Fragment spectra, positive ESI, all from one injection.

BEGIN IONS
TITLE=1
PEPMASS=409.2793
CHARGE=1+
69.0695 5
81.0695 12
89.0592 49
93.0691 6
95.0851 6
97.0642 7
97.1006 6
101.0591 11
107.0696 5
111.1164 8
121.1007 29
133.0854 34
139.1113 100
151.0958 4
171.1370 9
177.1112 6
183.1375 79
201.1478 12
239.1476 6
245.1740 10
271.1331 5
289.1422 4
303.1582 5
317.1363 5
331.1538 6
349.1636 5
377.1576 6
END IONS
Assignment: Likely formula C20H40O8 ([M+H]+, ion C20H41O8+). Confidence 0.96. Observed at 441 s.
Peak assignments: m/z 69.0695 C5H9+; m/z 81.0695 C6H9+; m/z 89.0592 C4H9O2+; m/z 93.0691 C7H9+; m/z 95.0851 C7H11+; m/z 97.0642 C6H9O+; m/z 97.1006 C7H13+; m/z 101.0591 C5H9O2+; m/z 107.0696 C4H11O3+; m/z 111.1164 C8H15+; m/z 121.1007 C9H13+; m/z 133.0854 C6H13O3+; m/z 139.1113 C9H15O+; m/z 151.0958 C6H15O4+; m/z 171.1370 C10H19O2+; m/z 177.1112 C8H17O4+; m/z 183.1375 C11H19O2+; m/z 201.1478 C11H21O3+; m/z 239.1476 C10H23O6+ loss of C10H18O2; m/z 245.1740 C13H25O4+ loss of C7H16O4

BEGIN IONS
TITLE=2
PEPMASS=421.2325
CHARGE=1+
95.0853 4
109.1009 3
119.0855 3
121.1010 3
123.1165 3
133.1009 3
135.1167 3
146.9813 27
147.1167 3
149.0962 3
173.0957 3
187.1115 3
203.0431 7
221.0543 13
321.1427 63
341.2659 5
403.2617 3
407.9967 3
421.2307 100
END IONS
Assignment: Tri(butoxyethyl)phosphate, CCCCOCCOP(=O)(OCCOCCCC)OCCOCCCC or a close isomer (C18H39O7P, [M+Na]+). Likely class: Organic phosphoric acids and derivatives. Confidence 0.93. Observed at 576 s.
Peak assignments: m/z 95.0853 C7H11+; m/z 109.1009 C8H13+; m/z 119.0855 C9H11+; m/z 121.1010 C9H13+; m/z 123.1165 C9H15+; m/z 133.1009 C10H13+; m/z 135.1167 C10H15+; m/z 146.9813 C2H5NaO4P+; m/z 147.1167 C11H15+; m/z 149.0962 C10H13O+; m/z 173.0957 C12H13O+; m/z 187.1115 C13H15O+; m/z 203.0431 C6H13NaO4P+; m/z 221.0543 C6H15NaO5P+; m/z 321.1427 C12H27NaO6P+ loss of C6H12O; m/z 341.2659 C18H38NaO4+ loss of HPO3; m/z 421.2307 C18H39NaO7P+ (precursor)
Candidates for C18H39O7P [M+Na]+, with the chance of each: 0.46 Tri(butoxyethyl)phosphate, CCCCOCCOP(=O)(OCCOCCCC)OCCOCCCC; 0.10 tris(6-hydroxyhexyl) phosphate, O=P(OCCCCCCO)(OCCCCCCO)OCCCCCCO; 0.07 tris[2-(2-methylpropoxy)ethyl] phosphate, CC(C)COCCOP(=O)(OCCOCC(C)C)OCCOCC(C)C; 0.37 not listed

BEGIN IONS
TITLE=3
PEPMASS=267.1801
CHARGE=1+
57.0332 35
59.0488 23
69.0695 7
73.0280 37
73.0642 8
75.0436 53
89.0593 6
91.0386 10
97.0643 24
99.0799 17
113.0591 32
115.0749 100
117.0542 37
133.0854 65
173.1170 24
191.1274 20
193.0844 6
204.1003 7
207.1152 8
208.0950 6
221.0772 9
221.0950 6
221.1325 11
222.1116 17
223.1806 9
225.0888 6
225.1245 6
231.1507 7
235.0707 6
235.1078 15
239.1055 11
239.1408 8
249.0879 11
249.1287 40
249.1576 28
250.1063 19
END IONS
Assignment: Likely formula C12H26O6 ([M+H]+, ion C12H27O6+). Confidence 0.98. Observed at 184 s.
Peak assignments: m/z 57.0332 C3H5O+; m/z 59.0488 C3H7O+; m/z 69.0695 C5H9+ loss of C7H18O6; m/z 73.0280 C3H5O2+ loss of C9H22O4; m/z 73.0642 C4H9O+ loss of C8H18O5; m/z 75.0436 C3H7O2+ loss of C9H20O4; m/z 89.0593 C4H9O2+ loss of C8H18O4; m/z 91.0386 C3H7O3+ loss of C9H20O3; m/z 97.0643 C6H9O+ loss of C6H18O5; m/z 99.0799 C6H11O+ loss of C6H16O5; m/z 113.0591 C6H9O2+ loss of C6H18O4; m/z 115.0749 C6H11O2+ loss of C6H16O4; m/z 117.0542 C5H9O3+ loss of C7H18O3; m/z 133.0854 C6H13O3+ loss of C6H14O3; m/z 173.1170 C9H17O3+ loss of C3H10O3; m/z 191.1274 C9H19O4+ loss of C3H8O2
Candidates for C12H26O6 [M+H]+, with the chance of each: 0.18 1-[2,3-bis(2-hydroxypropoxy)propoxy]propan-2-ol, CC(O)COCC(COCC(C)O)OCC(C)O; 0.82 not listed

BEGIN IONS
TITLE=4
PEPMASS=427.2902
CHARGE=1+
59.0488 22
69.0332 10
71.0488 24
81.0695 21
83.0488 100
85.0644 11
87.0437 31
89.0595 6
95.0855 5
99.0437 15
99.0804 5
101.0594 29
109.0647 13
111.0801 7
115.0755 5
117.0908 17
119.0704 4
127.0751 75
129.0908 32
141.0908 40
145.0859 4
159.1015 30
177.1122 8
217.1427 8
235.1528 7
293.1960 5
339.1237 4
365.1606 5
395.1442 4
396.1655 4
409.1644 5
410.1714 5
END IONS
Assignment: Likely formula C20H42O9 ([M+H]+, ion C20H43O9+). Likely class: Organooxygen compounds. Confidence 0.98. Observed at 301 s.
Peak assignments: m/z 59.0488 C3H7O+; m/z 69.0332 C4H5O+; m/z 71.0488 C4H7O+; m/z 81.0695 C6H9+; m/z 83.0488 C5H7O+; m/z 85.0644 C5H9O+; m/z 87.0437 C4H7O2+; m/z 89.0595 C4H9O2+; m/z 95.0855 C7H11+; m/z 99.0437 C5H7O2+; m/z 99.0804 C6H11O+; m/z 101.0594 C5H9O2+; m/z 109.0647 C7H9O+; m/z 111.0801 C7H11O+; m/z 115.0755 C6H11O2+; m/z 117.0908 C6H13O2+; m/z 119.0704 C5H11O3+; m/z 127.0751 C7H11O2+; m/z 129.0908 C7H13O2+; m/z 141.0908 C8H13O2+; m/z 145.0859 C7H13O3+; m/z 159.1015 C8H15O3+; m/z 177.1122 C8H17O4+; m/z 217.1427 C11H21O4+; m/z 235.1528 C11H23O5+ loss of C9H20O4
Candidates for C20H42O9 [M+H]+, with the chance of each: 0.11 CC(O)COCC(COCC(C)O)(COCC(C)O)COCC(C)OCC(C)O; 0.07 CC(O)COCC(CO)(COCC(C)OCC(C)O)COCC(C)OCC(C)O; 0.82 not listed

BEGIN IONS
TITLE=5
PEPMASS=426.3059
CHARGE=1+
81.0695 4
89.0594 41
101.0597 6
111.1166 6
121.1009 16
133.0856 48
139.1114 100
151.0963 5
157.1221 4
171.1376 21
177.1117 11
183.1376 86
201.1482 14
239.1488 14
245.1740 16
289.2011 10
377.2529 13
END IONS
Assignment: Likely formula C20H40O8 ([M+NH4]+, ion C20H44NO8+). Confidence 0.99. Observed at 440 s.
Peak assignments: m/z 81.0695 C6H9+; m/z 89.0594 C4H9O2+; m/z 101.0597 C5H9O2+; m/z 111.1166 C8H15+; m/z 121.1009 C9H13+; m/z 133.0856 C6H13O3+; m/z 139.1114 C9H15O+; m/z 151.0963 C6H15O4+; m/z 157.1221 C9H17O2+; m/z 171.1376 C10H19O2+; m/z 177.1117 C8H17O4+; m/z 183.1376 C11H19O2+; m/z 201.1482 C11H21O3+; m/z 239.1488 C10H23O6+ loss of C10H21NO2; m/z 377.2529 C19H37O7+ loss of CH7NO
Candidates for C20H40O8 [M+NH4]+, with the chance of each: 0.13 COC(=O)CCCCCCCCOCCOCCOCCOCCOCCO (in silico); 0.87 not listed

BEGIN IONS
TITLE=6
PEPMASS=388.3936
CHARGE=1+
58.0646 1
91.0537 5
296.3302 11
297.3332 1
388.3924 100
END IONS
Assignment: N-Benzyldimethylstearyl ammonium, CCCCCCCCCCCCCCCCCC[N+](C)(C)Cc1ccccc1 or a close isomer (C27H50N, [M]+). Likely class: Benzene and substituted derivatives. Confidence 0.96. Observed at 600 s.
Peak assignments: m/z 58.0646 C3H8N+; m/z 91.0537 C7H7+; m/z 296.3302 C20H42N+ loss of C7H8; m/z 388.3924 C27H50N+ (precursor)
Candidates for C27H50N [M]+, with the chance of each: 0.96 N-Benzyldimethylstearyl ammonium, CCCCCCCCCCCCCCCCCC[N+](C)(C)Cc1ccccc1; 0.04 not listed

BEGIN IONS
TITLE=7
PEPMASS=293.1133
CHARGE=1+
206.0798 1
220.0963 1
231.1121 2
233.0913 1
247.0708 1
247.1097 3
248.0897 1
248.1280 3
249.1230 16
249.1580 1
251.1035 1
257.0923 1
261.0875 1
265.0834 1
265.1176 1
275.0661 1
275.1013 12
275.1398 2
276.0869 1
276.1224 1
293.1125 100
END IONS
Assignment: Composition C14H17N2O5+; not identified further. Confidence 0.95. Observed at 66 s.
Peak assignments: m/z 206.0798 C11H12NO3+ loss of C3H5NO2; m/z 220.0963 C12H14NO3+ loss of C2H3NO2; m/z 231.1121 C13H15N2O2+ loss of CH2O3; m/z 233.0913 C12H13N2O3+ loss of C2H4O2; m/z 247.0708 C12H11N2O4+ loss of C2H6O; m/z 249.1230 C13H17N2O3+ loss of CO2; m/z 265.1176 C13H17N2O4+ loss of CO; m/z 275.1013 C14H15N2O4+ loss of H2O; m/z 293.1125 C14H17N2O5+ (precursor)

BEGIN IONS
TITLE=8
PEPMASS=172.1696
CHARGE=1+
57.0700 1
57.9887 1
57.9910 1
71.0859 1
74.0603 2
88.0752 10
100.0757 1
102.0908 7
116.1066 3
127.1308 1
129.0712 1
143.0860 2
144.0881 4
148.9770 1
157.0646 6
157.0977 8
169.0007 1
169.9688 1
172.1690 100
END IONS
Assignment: Likely formula C10H21NO ([M+H]+, ion C10H22NO+). Confidence 0.95. Observed at 476 s.
Peak assignments: m/z 57.0700 C4H9+ loss of C6H13NO; m/z 71.0859 C5H11+ loss of C5H11NO; m/z 74.0603 C3H8NO+ loss of C7H14; m/z 88.0752 C4H10NO+ loss of C6H12; m/z 100.0757 C5H10NO+ loss of C5H12; m/z 102.0908 C5H12NO+ loss of C5H10; m/z 116.1066 C6H14NO+ loss of C4H8; m/z 172.1690 C10H22NO+ (precursor)
Candidates for C10H21NO [M+H]+, with the chance of each: 0.13 Decanamide, CCCCCCCCCC(N)=O; 0.87 not listed

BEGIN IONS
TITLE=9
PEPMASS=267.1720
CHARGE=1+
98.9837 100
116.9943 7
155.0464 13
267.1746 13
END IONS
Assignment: Tributyl phosphate, CCCCOP(=O)(OCCCC)OCCCC; C12H27O4P, [M+H]+. No standard was run. Likely class: Organic phosphoric acids and derivatives. Confidence 0.90. Observed at 558 s.
Peak assignments: m/z 98.9837 H4O4P+ loss of C12H24; m/z 155.0464 C4H12O4P+ loss of C8H16
Candidates for C12H27O4P [M+H]+, with the chance of each: 0.90 Tributyl phosphate, CCCCOP(=O)(OCCCC)OCCCC; 0.10 not listed

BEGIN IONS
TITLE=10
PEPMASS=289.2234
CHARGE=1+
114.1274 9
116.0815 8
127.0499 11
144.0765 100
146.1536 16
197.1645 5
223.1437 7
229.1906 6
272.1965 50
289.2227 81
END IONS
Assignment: C13H29N4O3+ fits the precursor and fragments; [M+H]+ of C13H28N4O3. Structure not assigned. Observed at 267 s.
Peak assignments: m/z 114.1274 C7H16N+ loss of C6H13N3O3; m/z 116.0815 C4H10N3O+ loss of C9H19NO2; m/z 127.0499 C5H7N2O2+ loss of C8H22N2O; m/z 144.0765 C5H10N3O2+ loss of C8H19NO; m/z 146.1536 C8H20NO+ loss of C5H9N3O2; m/z 197.1645 C11H21N2O+ loss of C2H8N2O2; m/z 229.1906 C12H25N2O2+ loss of CH4N2O; m/z 272.1965 C13H26N3O3+ loss of NH3; m/z 289.2227 C13H29N4O3+ (precursor)

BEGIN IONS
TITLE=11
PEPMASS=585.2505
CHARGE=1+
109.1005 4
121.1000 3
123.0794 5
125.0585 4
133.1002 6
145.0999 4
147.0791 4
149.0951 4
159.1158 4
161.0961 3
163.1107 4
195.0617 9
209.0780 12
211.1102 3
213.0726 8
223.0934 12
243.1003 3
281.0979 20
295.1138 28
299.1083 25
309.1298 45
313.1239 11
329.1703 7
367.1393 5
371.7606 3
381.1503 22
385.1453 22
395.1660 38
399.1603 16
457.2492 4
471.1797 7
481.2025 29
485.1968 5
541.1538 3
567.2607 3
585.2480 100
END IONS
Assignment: Likely formula C26H42O13 ([M+Na]+, ion C26H42NaO13+). Likely class: Carboxylic acids and derivatives. Confidence 0.96. Observed at 512 s.
Peak assignments: m/z 109.1005 C8H13+; m/z 121.1000 C9H13+; m/z 123.0794 C8H11O+; m/z 125.0585 C7H9O2+; m/z 133.1002 C10H13+; m/z 145.0999 C11H13+; m/z 147.0791 C10H11O+; m/z 149.0951 C10H13O+; m/z 159.1158 C12H15+; m/z 161.0961 C11H13O+; m/z 163.1107 C11H15O+; m/z 195.0617 C8H12NaO4+; m/z 209.0780 C9H14NaO4+; m/z 211.1102 C15H15O+; m/z 213.0726 C8H14NaO5+; m/z 223.0934 C10H16NaO4+; m/z 243.1003 C15H15O3+; m/z 281.0979 C12H18NaO6+; m/z 295.1138 C13H20NaO6+; m/z 299.1083 C12H20NaO7+; m/z 309.1298 C14H22NaO6+; m/z 313.1239 C13H22NaO7+; m/z 329.1703 C18H26NaO4+; m/z 381.1503 C17H26NaO8+; m/z 385.1453 C16H26NaO9+; m/z 395.1660 C18H28NaO8+ loss of C8H14O5; m/z 399.1603 C17H28NaO9+ loss of C9H14O4; m/z 481.2025 C22H34NaO10+ loss of C4H8O3; m/z 485.1968 C21H34NaO11+ loss of C5H8O2; m/z 585.2480 C26H42NaO13+ (precursor)

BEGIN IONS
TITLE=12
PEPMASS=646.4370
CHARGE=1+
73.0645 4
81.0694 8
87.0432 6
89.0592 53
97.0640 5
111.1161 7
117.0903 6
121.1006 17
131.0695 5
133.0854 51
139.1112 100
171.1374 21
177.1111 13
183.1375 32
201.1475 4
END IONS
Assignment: Likely formula C30H60O13 ([M+NH4]+, ion C30H64NO13+). Likely class: Fatty Acyls. Confidence 0.99. Observed at 458 s.
Peak assignments: m/z 73.0645 C4H9O+; m/z 81.0694 C6H9+; m/z 87.0432 C4H7O2+; m/z 89.0592 C4H9O2+; m/z 97.0640 C6H9O+; m/z 111.1161 C8H15+; m/z 117.0903 C6H13O2+; m/z 121.1006 C9H13+; m/z 131.0695 C6H11O3+; m/z 133.0854 C6H13O3+; m/z 139.1112 C9H15O+; m/z 171.1374 C10H19O2+; m/z 177.1111 C8H17O4+; m/z 183.1375 C11H19O2+; m/z 201.1475 C11H21O3+

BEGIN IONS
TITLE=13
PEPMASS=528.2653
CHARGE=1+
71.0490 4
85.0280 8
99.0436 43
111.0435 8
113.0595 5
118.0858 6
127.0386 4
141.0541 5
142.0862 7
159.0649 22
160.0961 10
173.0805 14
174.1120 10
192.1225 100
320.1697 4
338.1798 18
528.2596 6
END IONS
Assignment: Likely formula C22H41NO13 ([M+H]+, ion C22H42NO13+). Likely class: Organooxygen compounds. Confidence 0.94. Observed at 54 s.
Peak assignments: m/z 71.0490 C4H7O+; m/z 85.0280 C4H5O2+; m/z 99.0436 C5H7O2+; m/z 111.0435 C6H7O2+; m/z 113.0595 C6H9O2+; m/z 118.0858 C5H12NO2+; m/z 127.0386 C6H7O3+; m/z 141.0541 C7H9O3+; m/z 142.0862 C7H12NO2+; m/z 159.0649 C7H11O4+; m/z 160.0961 C7H14NO3+; m/z 173.0805 C8H13O4+; m/z 174.1120 C8H16NO3+; m/z 192.1225 C8H18NO4+; m/z 320.1697 C14H26NO7+; m/z 338.1798 C14H28NO8+ loss of C8H14O5; m/z 528.2596 C22H42NO13+ (precursor)

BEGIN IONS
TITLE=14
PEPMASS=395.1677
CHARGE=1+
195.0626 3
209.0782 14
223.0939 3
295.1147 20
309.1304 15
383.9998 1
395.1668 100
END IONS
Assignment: Composition C18H28NaO8+; not identified further. Confidence 0.99. Observed at 512 s.
Peak assignments: m/z 195.0626 C8H12NaO4+; m/z 209.0782 C9H14NaO4+ loss of C9H14O4; m/z 223.0939 C10H16NaO4+ loss of C8H12O4; m/z 295.1147 C13H20NaO6+ loss of C5H8O2; m/z 309.1304 C14H22NaO6+ loss of C4H6O2; m/z 395.1668 C18H28NaO8+ (precursor)

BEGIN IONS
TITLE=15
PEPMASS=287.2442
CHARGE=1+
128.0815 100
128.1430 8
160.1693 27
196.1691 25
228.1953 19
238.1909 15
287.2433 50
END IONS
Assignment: Likely formula C14H30N4O2 ([M+H]+, ion C14H31N4O2+). Confidence 0.95. Observed at 306 s.
Peak assignments: m/z 128.0815 C5H10N3O+ loss of C9H21NO; m/z 128.1430 C8H18N+ loss of C6H13N3O2; m/z 160.1693 C9H22NO+ loss of C5H9N3O; m/z 196.1691 C12H22NO+ loss of C2H9N3O; m/z 228.1953 C13H26NO2+ loss of CH5N3; m/z 238.1909 C13H24N3O+ loss of CH7NO; m/z 287.2433 C14H31N4O2+ (precursor)

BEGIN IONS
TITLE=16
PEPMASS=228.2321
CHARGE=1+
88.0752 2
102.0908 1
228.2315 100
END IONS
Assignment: Tetradecanamide, CCCCCCCCCCCCCC(N)=O or a close isomer (C14H29NO, [M+H]+). Likely class: Fatty Acyls. Confidence 0.91. Observed at 592 s.
Peak assignments: m/z 88.0752 C4H10NO+ loss of C10H20; m/z 102.0908 C5H12NO+ loss of C9H18; m/z 228.2315 C14H30NO+ (precursor)
Candidates for C14H29NO [M+H]+, with the chance of each: 0.91 Tetradecanamide, CCCCCCCCCCCCCC(N)=O; 0.09 not listed

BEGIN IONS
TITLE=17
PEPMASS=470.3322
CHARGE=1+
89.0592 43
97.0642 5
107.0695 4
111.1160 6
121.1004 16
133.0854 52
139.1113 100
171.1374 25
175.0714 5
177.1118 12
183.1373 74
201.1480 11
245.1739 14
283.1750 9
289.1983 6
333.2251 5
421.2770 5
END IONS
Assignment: Likely formula C22H44O9 ([M+NH4]+, ion C22H48NO9+). Likely class: Fatty Acyls. Confidence 0.99. Observed at 446 s.
Peak assignments: m/z 89.0592 C4H9O2+; m/z 97.0642 C6H9O+; m/z 107.0695 C4H11O3+; m/z 111.1160 C8H15+; m/z 121.1004 C9H13+; m/z 133.0854 C6H13O3+; m/z 139.1113 C9H15O+; m/z 171.1374 C10H19O2+; m/z 177.1118 C8H17O4+; m/z 183.1373 C11H19O2+; m/z 201.1480 C11H21O3+; m/z 245.1739 C13H25O4+; m/z 283.1750 C12H27O7+ loss of C10H21NO2; m/z 421.2770 C21H41O8+ loss of CH7NO

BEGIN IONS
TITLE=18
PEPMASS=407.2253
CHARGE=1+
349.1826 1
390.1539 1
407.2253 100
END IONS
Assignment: Likely formula C17H36O9 ([M+Na]+, ion C17H36NaO9+). This ion alone may not settle the call. Confidence 0.91. Observed at 213 s.
Peak assignments: m/z 349.1826 C14H30NaO8+ loss of C3H6O; m/z 407.2253 C17H36NaO9+ (precursor)

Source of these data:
Source given for the study: environmental samples
Acquired on: LTQ Orbitrap Elite
Material: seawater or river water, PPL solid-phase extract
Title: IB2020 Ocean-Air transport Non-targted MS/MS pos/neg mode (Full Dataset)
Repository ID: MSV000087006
